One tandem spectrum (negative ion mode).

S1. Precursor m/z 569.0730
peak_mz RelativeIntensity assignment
133.030 19 C8H5O2-
151.004 18
201.018 5
255.030 32
283.025 33
285.041 83 C15H9O6-
391.047 20 C21H11O8-
417.063 38 C23H13O8-
539.316 5
569.074 100 precursor
Annotation: Ion formula C30H17O12-; adduct and structure open. Class: Flavonoids. Estimated probability 1.00. Collision energy 27.5.

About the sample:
Species named by the depositors: Platycodon grandiflorus
Acquired on: Q Exactive
Project: Reference metabolome of Platycodon grandiflorus, several tissues, redundant spectra removed
